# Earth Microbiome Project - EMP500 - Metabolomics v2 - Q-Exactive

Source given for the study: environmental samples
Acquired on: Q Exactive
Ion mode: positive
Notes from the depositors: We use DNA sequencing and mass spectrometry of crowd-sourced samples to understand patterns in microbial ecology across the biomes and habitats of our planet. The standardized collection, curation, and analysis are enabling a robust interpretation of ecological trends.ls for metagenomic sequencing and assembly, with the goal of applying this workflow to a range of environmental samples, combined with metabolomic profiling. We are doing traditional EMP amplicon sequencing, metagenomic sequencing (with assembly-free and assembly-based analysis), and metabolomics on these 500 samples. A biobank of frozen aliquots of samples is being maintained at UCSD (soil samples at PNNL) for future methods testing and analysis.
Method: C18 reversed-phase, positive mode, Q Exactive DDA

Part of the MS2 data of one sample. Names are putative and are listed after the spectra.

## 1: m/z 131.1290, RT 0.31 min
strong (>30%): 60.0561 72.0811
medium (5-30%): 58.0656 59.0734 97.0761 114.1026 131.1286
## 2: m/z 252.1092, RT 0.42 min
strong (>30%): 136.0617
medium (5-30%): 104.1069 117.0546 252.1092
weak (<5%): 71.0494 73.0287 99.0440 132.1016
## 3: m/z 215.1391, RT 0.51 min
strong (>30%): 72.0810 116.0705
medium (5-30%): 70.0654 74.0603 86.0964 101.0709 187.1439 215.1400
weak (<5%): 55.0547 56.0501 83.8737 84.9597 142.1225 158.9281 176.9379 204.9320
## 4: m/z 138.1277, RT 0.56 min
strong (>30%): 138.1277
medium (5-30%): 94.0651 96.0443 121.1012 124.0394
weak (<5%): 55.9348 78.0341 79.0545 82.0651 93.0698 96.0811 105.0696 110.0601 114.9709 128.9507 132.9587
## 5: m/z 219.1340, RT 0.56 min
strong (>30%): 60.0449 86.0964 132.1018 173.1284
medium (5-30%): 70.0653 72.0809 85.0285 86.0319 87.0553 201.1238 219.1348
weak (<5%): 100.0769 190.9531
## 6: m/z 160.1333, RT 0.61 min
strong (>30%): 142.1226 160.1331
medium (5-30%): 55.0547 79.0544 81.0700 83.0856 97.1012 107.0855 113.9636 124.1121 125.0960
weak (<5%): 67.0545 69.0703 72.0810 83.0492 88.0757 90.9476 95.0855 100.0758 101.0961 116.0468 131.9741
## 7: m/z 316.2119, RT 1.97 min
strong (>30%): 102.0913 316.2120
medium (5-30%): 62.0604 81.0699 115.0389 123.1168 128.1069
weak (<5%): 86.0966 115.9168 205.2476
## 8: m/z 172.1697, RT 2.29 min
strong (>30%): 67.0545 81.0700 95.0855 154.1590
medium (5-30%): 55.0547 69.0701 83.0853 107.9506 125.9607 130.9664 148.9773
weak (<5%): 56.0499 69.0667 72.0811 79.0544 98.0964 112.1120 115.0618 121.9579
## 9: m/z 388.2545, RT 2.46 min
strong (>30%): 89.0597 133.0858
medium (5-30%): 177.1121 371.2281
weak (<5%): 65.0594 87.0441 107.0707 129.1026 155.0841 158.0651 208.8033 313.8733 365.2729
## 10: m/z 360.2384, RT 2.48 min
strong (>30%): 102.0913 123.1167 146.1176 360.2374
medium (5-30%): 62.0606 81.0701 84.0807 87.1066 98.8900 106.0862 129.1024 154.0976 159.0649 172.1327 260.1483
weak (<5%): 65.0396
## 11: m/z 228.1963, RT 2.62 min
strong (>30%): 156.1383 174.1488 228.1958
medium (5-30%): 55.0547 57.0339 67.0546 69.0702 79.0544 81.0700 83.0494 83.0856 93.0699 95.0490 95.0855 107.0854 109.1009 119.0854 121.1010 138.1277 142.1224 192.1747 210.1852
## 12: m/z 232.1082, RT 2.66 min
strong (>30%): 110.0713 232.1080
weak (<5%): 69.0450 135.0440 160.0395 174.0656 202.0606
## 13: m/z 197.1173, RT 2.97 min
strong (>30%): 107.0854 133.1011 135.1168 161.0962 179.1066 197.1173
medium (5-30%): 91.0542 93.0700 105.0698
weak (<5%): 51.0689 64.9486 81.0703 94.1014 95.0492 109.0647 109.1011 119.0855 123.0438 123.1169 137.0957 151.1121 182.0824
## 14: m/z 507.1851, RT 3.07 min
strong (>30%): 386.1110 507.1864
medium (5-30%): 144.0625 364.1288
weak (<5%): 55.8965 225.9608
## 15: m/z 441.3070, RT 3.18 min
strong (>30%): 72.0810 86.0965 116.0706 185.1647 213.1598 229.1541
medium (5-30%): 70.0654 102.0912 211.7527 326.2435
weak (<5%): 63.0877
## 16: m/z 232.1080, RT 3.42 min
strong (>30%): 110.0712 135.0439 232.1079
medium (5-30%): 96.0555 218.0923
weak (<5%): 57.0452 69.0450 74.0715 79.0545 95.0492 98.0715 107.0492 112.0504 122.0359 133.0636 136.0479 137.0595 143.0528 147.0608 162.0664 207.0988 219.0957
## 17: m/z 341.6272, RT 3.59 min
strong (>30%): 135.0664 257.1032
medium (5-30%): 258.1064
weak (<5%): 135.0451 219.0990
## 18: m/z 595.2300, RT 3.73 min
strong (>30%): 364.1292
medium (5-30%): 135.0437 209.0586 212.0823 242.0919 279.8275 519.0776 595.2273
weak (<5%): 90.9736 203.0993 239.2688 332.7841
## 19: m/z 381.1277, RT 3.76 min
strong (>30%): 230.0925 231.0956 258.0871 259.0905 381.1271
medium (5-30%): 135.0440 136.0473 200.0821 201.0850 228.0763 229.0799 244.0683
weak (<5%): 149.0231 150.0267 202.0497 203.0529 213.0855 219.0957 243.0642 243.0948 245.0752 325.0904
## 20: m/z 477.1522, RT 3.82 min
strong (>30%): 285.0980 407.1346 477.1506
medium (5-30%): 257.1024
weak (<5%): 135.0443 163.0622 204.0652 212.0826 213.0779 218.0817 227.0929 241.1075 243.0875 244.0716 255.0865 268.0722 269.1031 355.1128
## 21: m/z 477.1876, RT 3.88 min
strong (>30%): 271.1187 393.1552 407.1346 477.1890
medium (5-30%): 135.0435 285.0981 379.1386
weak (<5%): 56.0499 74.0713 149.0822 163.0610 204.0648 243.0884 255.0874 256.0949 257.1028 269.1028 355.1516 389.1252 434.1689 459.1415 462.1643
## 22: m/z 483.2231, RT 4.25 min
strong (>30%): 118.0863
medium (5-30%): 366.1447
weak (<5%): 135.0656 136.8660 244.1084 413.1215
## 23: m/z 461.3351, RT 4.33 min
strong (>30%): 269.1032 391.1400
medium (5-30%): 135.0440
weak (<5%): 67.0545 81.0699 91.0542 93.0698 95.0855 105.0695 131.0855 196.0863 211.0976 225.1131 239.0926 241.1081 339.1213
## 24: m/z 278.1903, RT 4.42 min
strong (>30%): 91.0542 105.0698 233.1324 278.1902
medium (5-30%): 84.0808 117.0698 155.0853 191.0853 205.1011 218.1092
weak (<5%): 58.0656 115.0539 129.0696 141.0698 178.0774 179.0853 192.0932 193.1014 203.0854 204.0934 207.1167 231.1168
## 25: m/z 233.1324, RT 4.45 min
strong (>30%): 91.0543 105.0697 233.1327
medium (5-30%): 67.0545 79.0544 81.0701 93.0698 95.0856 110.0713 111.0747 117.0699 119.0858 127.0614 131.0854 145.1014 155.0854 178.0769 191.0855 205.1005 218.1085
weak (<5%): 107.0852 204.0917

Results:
1 (131.1290): Best structure, with high confidence: Agmatine, N=C(N)NCCCCN (C5H14N4, [M+H]+). Likely class: Organonitrogen compounds. (p = 0.95).
Annotated peaks: 58.0656 C3H8N+ (loss of C2H7N3) | 72.0811 C4H10N+ (piece *CCCCN) | 114.1026 C5H12N3+ (loss of NH3) | 131.1286 C5H15N4+ precursor
Chance of each structure for C5H14N4 [M+H]+: Agmatine, N=C(N)NCCCCN, p=95% | other, p=5%
2 (252.1092): Deoxyadenosine, C10H13N5O3, [M+H]+, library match (level 2). SMILES Nc1ncnc2c1ncn2C1CC(O)C(CO)O1. Belongs to Nucleosides, nucleotides, and analogues / Purine nucleosides.
Annotated peaks: 71.0494 C4H7O+ | 73.0287 C3H5O2+ | 99.0440 C5H7O2+ | 117.0546 C5H9O3+ (piece *C1CC(O)C(CO)O1) | 136.0617 C5H6N5+ protonated adenine | 252.1092 C10H14N5O3+ precursor
3 (215.1391): [M+H]+, C10H18N2O3, CC(C)C(N)C(=O)N1CCCC1C(=O)O, Valylproline [level 2]. Belongs to Organic acids and derivatives / Carboxylic acids and derivatives.
Annotated peaks: 55.0547 C4H7+ | 70.0654 C4H8N+ pyrrolinium (proline/pyrrolidine immonium) | 72.0810 C4H10N+ valine immonium | 74.0603 C3H8NO+ | 86.0964 C5H12N+ | 116.0705 C5H10NO2+ (piece *N1CCCC1C(=O)O) | 215.1400 C10H19N2O3+ precursor
4 (138.1277): The ion is C9H16N+. (p = 0.99).
Annotated peaks: 79.0545 C6H7+ (loss of C3H9N) | 82.0651 C5H8N+ (loss of C4H8) | 93.0698 C7H9+ (loss of C2H7N) | 94.0651 C6H8N+ (loss of C3H8) | 96.0811 C6H10N+ (loss of C3H6) | 138.1277 C9H16N+ precursor
5 (219.1340): [M+H]+ of Serylleucine (C9H18N2O4); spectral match. CC(C)CC(NC(=O)C(N)CO)C(=O)O Regioisomers cannot be ruled out by MS2. (Organic acids and derivatives / Carboxylic acids and derivatives).
Annotated peaks: 60.0449 C2H6NO+ | 70.0653 C4H8N+ | 72.0809 C4H10N+ | 86.0964 C5H12N+ | 87.0553 C3H7N2O+ | 132.1018 C6H14NO2+ (loss of C3H5NO2) | 173.1284 C8H17N2O2+ (loss of CH2O2) | 201.1238 C9H17N2O3+ (loss of H2O) | 219.1348 C9H19N2O4+ precursor
6 (160.1333): The ion is C8H18NO2+. Likely class: Carboxylic acids and derivatives. (p = 1.00).
Annotated peaks: 55.0547 C4H7+ | 79.0544 C6H7+ (loss of C2H11NO2) | 81.0700 C6H9+ (loss of C2H9NO2) | 83.0856 C6H11+ (loss of C2H7NO2) | 97.1012 C7H13+ (loss of CH5NO2) | 107.0855 C8H11+ (loss of 2 H2O + NH3) | 124.1121 C8H14N+ (loss of 2 H2O) | 125.0960 C8H13O+ (loss of H2O + NH3) | 142.1226 C8H16NO+ (loss of H2O) | 160.1331 C8H18NO2+ precursor
7 (316.2119): Ion C16H30NO5+, likely [M+H]+ of C16H29NO5; structure open. Likely class: Fatty Acyls. (p = 0.89).
Annotated peaks: 62.0604 C2H8NO+ | 81.0699 C6H9+ | 86.0966 C5H12N+ | 102.0913 C5H12NO+ | 115.0389 C5H7O3+ | 123.1168 C9H15+ | 128.1069 C7H14NO+ | 316.2120 C16H30NO5+ precursor
Chance of each structure for C16H29NO5 [M+H]+: COC(=O)CCC(=O)OCCN1C(C)(C)CC(O)CC1(C)C, p=11% | CC1(C)CC(OC(=O)CCCC(=O)O)CC(C)(C)N1CCO (in silico), p=3% | COC(=O)CCC(=O)OC1CC(C)(C)N(CCO)C(C)(C)C1 (in silico), p=3% | other, p=83%
8 (172.1697): Ion C10H22NO+, likely [M+H]+ of C10H21NO; structure open.
Annotated peaks: 55.0547 C4H7+ | 67.0545 C5H7+ | 69.0701 C5H9+ | 81.0700 C6H9+ (loss of C4H13NO) | 83.0853 C6H11+ (loss of C4H11NO) | 95.0855 C7H11+ (loss of C3H11NO) | 154.1590 C10H20N+ (loss of H2O)
9 (388.2545): Best structure, with high confidence: Octaethylene glycol, OCCOCCOCCOCCOCCOCCOCCOCCO (C16H34O9, [M+NH4]+). Likely class: Organooxygen compounds. (p = 0.91).
Annotated peaks: 89.0597 C4H9O2+ (piece *CCOCCO) | 133.0858 C6H13O3+ (piece *CCOCCOCCO) | 177.1121 C8H17O4+ (piece *CCOCCOCCOCCO) | 371.2281 C16H35O9+ (loss of NH3)
Chance of each structure for C16H34O9 [M+NH4]+: Octaethylene glycol, OCCOCCOCCOCCOCCOCCOCCOCCO, p=91% | other, p=9%
10 (360.2384): Ion C18H34NO6+, likely [M+H]+ of C18H33NO6; structure open. (p = 0.97).
Annotated peaks: 62.0606 C2H8NO+ | 81.0701 C6H9+ | 84.0807 C5H10N+ | 102.0913 C5H12NO+ | 106.0862 C4H12NO2+ | 123.1167 C9H15+ | 146.1176 C7H16NO2+ | 159.0649 C7H11O4+ | 172.1327 C9H18NO2+ | 260.1483 C12H22NO5+ | 360.2374 C18H34NO6+ precursor
Chance of each structure for C18H33NO6 [M+H]+: COC(=O)CCC(=O)OC1CC(C)(C)N(OCC(C)(C)O)C(C)(C)C1, p=4% | CC(C)(O)CON1C(C)(C)CC(OC(=O)CCCC(=O)O)CC1(C)C, p=3% | CC1(C)CC(O)CC(C)(C)N1CCOCCOC(=O)CCCC(=O)O (in silico), p=3% | other, p=90%
11 (228.1963): The ion is C13H26NO2+. (p = 0.98).
Annotated peaks: 55.0547 C4H7+ | 57.0339 C3H5O+ | 67.0546 C5H7+ | 69.0702 C5H9+ | 79.0544 C6H7+ | 81.0700 C6H9+ | 83.0494 C5H7O+ | 83.0856 C6H11+ | 93.0699 C7H9+ | 95.0490 C6H7O+ | 95.0855 C7H11+ | 107.0854 C8H11+ | 109.1009 C8H13+ | 119.0854 C9H11+ | 138.1277 C9H16N+ (loss of C4H10O2) | 142.1224 C8H16NO+ (loss of C5H10O) | 156.1383 C9H18NO+ (loss of C4H8O) | 174.1488 C9H20NO2+ (loss of C4H6) | 192.1747 C13H22N+ (loss of 2 H2O) | 210.1852 C13H24NO+ (loss of H2O) | 228.1958 C13H26NO2+ precursor
12 (232.1082): Ion C12H14N3O2+, likely [M+H]+ of C12H13N3O2; structure open. Likely class: Benzodioxoles.
Annotated peaks: 110.0713 C5H8N3+ | 135.0440 C8H7O2+ (loss of C4H7N3) | 232.1080 C12H14N3O2+ precursor
Chance of each structure for C12H13N3O2 [M+H]+: Preclathridine A, Cn1cc(Cc2ccc3c(c2)OCO3)nc1N, p=22% | 4-(1,3-benzodioxol-5-ylmethyl)-5-methyl-1H-imidazol-2-amine, Cc1[nH]c(N)nc1Cc1ccc2c(c1)OCO2, p=22% | other, p=56%
13 (197.1173): C11H16O3, seen as [M+H]+. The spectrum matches Loliolide, CC1(C)CC(O)CC2(C)OC(=O)C=C12 (MSI level 2). Compound class: Organoheterocyclic compounds > Benzofurans.
Annotated peaks: 81.0703 C6H9+ | 91.0542 C7H7+ | 93.0700 C7H9+ | 95.0492 C6H7O+ | 105.0698 C8H9+ (loss of C3H8O3) | 107.0854 C8H11+ (loss of C3H6O3) | 109.0647 C7H9O+ (loss of C4H8O2) | 109.1011 C8H13+ (loss of C3H4O3) | 119.0855 C9H11+ (loss of C2H6O3) | 123.0438 C7H7O2+ (loss of C4H10O) | 123.1169 C9H15+ (loss of C2H2O3) | 133.1011 C10H13+ (loss of CH2O2 + H2O) | 135.1168 C10H15+ (loss of CH2O3) | 137.0957 C9H13O+ (loss of C2H4O2) | 151.1121 C10H15O+ (loss of CH2O2) | 161.0962 C11H13O+ (loss of 2 H2O) | 179.1066 C11H15O2+ (loss of H2O) | 197.1173 C11H17O3+ precursor
14 (507.1851): Unknown.
15 (441.3070): Ion C22H41N4O5+, likely [M+H]+ of C22H40N4O5; structure open.
Annotated peaks: 70.0654 C4H8N+ | 72.0810 C4H10N+ | 86.0965 C5H12N+ | 102.0912 C5H12NO+ | 116.0706 C5H10NO2+ | 185.1647 C10H21N2O+ | 213.1598 C11H21N2O2+ | 229.1541 C11H21N2O3+ | 326.2435 C17H32N3O3+
16 (232.1080): The ion is C12H14N3O2+. (p = 0.99).
Annotated peaks: 96.0555 C4H6N3+ | 110.0712 C5H8N3+ | 135.0439 C8H7O2+ (loss of C4H7N3) | 218.0923 C11H12N3O2+ (loss of CH2) | 232.1079 C12H14N3O2+ precursor
17 (341.6272): No confident match or formula.
18 (595.2300): No annotation.
19 (381.1277): Unknown.
20 (477.1522): Unknown.
21 (477.1876): No confident match or formula.
22 (483.2231): Unknown.
23 (461.3351): Unassigned.
24 (278.1903): Level 2: Amitriptyline | C20H23N | [M+H]+ | CN(C)CCC=C1c2ccccc2CCc2ccccc21. (Dibenzocycloheptenes).
Annotated peaks: 58.0656 C3H8N+ dimethyliminium | 84.0808 C5H10N+ | 91.0542 C7H7+ benzyl/tropylium | 105.0698 C8H9+ | 115.0539 C9H7+ | 117.0698 C9H9+ | 129.0696 C10H9+ | 141.0698 C11H9+ | 155.0853 C12H11+ | 179.0853 C14H11+ (loss of C6H13N) | 191.0853 C15H11+ (loss of C5H13N) | 193.1014 C15H13+ (loss of C5H11N) | 205.1011 C16H13+ (piece *C=C1c2ccccc2CCc2ccccc21) | 207.1167 C16H15+ (piece *C=C1c2ccccc2CCc2ccccc21) | 218.1092 C17H14+• | 233.1324 C18H17+ (loss of C2H7N) | 278.1902 C20H24N+ precursor
25 (233.1324): The ion is C18H17+. (p = 1.00).
Annotated peaks: 67.0545 C5H7+ | 79.0544 C6H7+ | 81.0701 C6H9+ | 91.0543 C7H7+ | 93.0698 C7H9+ | 95.0856 C7H11+ | 105.0697 C8H9+ | 107.0852 C8H11+ | 117.0699 C9H9+ | 119.0858 C9H11+ | 131.0854 C10H11+ | 145.1014 C11H13+ (loss of C7H4) | 155.0854 C12H11+ (loss of C6H6) | 178.0769 C14H10+• | 191.0855 C15H11+ (loss of C3H6) | 205.1005 C16H13+ (loss of C2H4) | 218.1085 C17H14+• | 233.1327 C18H17+ precursor
